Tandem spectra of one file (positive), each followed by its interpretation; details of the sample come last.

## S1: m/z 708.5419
**intense [> 30 %]** 276.267 [C19H34N+]; 252.232 [C16H30NO+]
**moderate [10–30 %]** 498.471; 330.277 [C22H36NO+]; 133.099; 97.100 [C7H13+]; 95.088; 87.080 [C5H11O+]; 83.084; 81.070 [C6H9+]; 69.069 [C5H9+]; 67.053 [C5H7+]; 56.048 [C3H6N+]; 55.053 [C4H7+]
**faint [≤ 10 %]** 530.493 [C35H64NO2+]; 510.466 [C35H60NO+]; 482.471 [C34H60N+]; 361.341; 348.286; 328.263 [C22H34NO+]; 294.277 [C19H36NO+]; 277.269; 147.116 [C11H15+]; 135.115 [C10H15+]; 119.086 [C9H11+]; 112.075 [C6H10NO+]; 108.080 [C7H10N+]; 81.033 [C5H5O+]
Call: Composition C41H74NO8+; not identified further. tR 9.9 min.

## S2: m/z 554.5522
**intense [> 30 %]** 311.295 [C20H39O2+]; 298.310 [C19H40NO+]; 283.263 [C18H35O2+]; 270.279 [C17H36NO+]; 88.075
**moderate [10–30 %]** 85.101 [C6H13+]; 70.065; 57.069 [C4H9+]; 43.053 [C3H7+]
**faint [≤ 10 %]** 554.551 [C35H72NO3+ (precursor)]; 288.290 [C17H38NO2+]; 102.091; 71.085 [C5H11+]; 69.069 [C5H9+]; 42.033
Call: Composition C35H72NO3+; not identified further. tR 10.0 min.

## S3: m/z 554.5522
**intense [> 30 %]** 311.295 [C20H39O2+]; 298.311 [C19H40NO+]; 283.263 [C18H35O2+]; 270.279 [C17H36NO+]; 88.075
**moderate [10–30 %]** 85.101 [C6H13+]; 71.085 [C5H11+]; 70.064; 57.069 [C4H9+]; 43.053 [C3H7+]
**faint [≤ 10 %]** 554.551 [C35H72NO3+ (precursor)]; 106.086; 102.090; 97.100 [C7H13+]
Call: Composition C35H72NO3+; not identified further. tR 9.9 min.

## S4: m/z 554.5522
**intense [> 30 %]** 311.295 [C20H39O2+]; 298.311 [C19H40NO+]; 283.263 [C18H35O2+]; 270.279 [C17H36NO+]; 88.075
**moderate [10–30 %]** 102.091; 70.064; 57.069 [C4H9+]
**faint [≤ 10 %]** 554.551 [C35H72NO3+ (precursor)]; 288.289 [C17H38NO2+]; 95.084 [C7H11+]; 85.101 [C6H13+]; 73.028 [C3H5O2+]; 71.085 [C5H11+]; 69.069 [C5H9+]; 43.053 [C3H7+]
Call: Composition C35H72NO3+; not identified further. tR 10.1 min.

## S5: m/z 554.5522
**intense [> 30 %]** 311.295 [C20H39O2+]; 283.262 [C18H35O2+]; 270.279 [C17H36NO+]; 88.075
**moderate [10–30 %]** 298.311 [C19H40NO+]; 102.091; 71.085 [C5H11+]; 70.064; 57.069 [C4H9+]
**faint [≤ 10 %]** 554.551 [C35H72NO3+ (precursor)]; 288.290 [C17H38NO2+]; 85.101 [C6H13+]; 69.069 [C5H9+]; 43.053 [C3H7+]
Call: Composition C35H72NO3+; not identified further. tR 10.0 min.

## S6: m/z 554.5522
**intense [> 30 %]** 311.295 [C20H39O2+]; 270.279 [C17H36NO+]; 88.075
**moderate [10–30 %]** 298.311 [C19H40NO+]; 283.263 [C18H35O2+]; 71.085 [C5H11+]; 57.069 [C4H9+]
**faint [≤ 10 %]** 554.551 [C35H72NO3+ (precursor)]; 288.290 [C17H38NO2+]; 106.085; 102.091; 70.064; 43.053 [C3H7+]
Call: Composition C35H72NO3+; not identified further. tR 9.9 min.

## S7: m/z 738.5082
**intense [> 30 %]** 597.486 [C39H65O4+]; 109.101 [C8H13+]; 95.084 [C7H11+]; 93.069 [C7H9+]; 81.070 [C6H9+]; 67.053 [C5H7+]
**moderate [10–30 %]** 598.491; 306.279 [C20H36NO+]; 261.219 [C18H29O+]; 149.132 [C11H17+]; 135.116 [C10H15+]; 121.101 [C9H13+]; 119.087; 107.084; 91.053 [C7H7+]; 79.053 [C6H7+]; 44.049 [C2H6N+]
**faint [≤ 10 %]** 263.238 [C18H31O+]; 217.190; 208.143; 153.127 [C10H17O+]; 145.100 [C11H13+]; 133.102 [C10H13+]; 131.085 [C10H11+]; 123.117 [C9H15+]; 101.060 [C5H9O2+]; 83.085 [C6H11+]; 69.070 [C5H9+]
Call: Lipid: PE 36:5 (C41H72NO8P, [M+H]+). tR 10.0 min.

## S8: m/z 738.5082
**intense [> 30 %]** 597.487 [C39H65O4+]; 121.101 [C9H13+]; 95.085 [C7H11+]; 81.070 [C6H9+]; 67.053 [C5H7+]
**moderate [10–30 %]** 135.116 [C10H15+]; 123.117 [C9H15+]; 109.100 [C8H13+]; 107.084 [C8H11+]; 93.069 [C7H9+]; 83.085 [C6H11+]; 79.054 [C6H7+]; 69.069 [C5H9+]; 44.049 [C2H6N+]
**faint [≤ 10 %]** 304.263 [C20H34NO+]; 263.239; 261.220 [C18H29O+]; 175.148 [C13H19+]; 163.147 [C12H19+]; 149.133 [C11H17+]; 147.117 [C11H15+]; 137.132 [C10H17+]; 131.084 [C10H11+]; 119.085 [C9H11+]; 97.100; 91.054 [C7H7+]; 57.069 [C4H9+]; 55.054 [C4H7+]
Call: Lipid: PE 36:5 (C41H72NO8P, [M+H]+). tR 10.0 min.

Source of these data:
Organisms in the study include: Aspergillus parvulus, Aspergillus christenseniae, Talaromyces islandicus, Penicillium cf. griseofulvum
MS platform: 6545 Q-TOF LC/MS
Study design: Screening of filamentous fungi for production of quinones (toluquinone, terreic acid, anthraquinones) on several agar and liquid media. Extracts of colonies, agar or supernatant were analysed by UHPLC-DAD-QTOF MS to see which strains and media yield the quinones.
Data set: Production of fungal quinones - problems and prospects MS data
Tags: Penicillium, quinones, toluquinone, terreic acid, anthraquinones
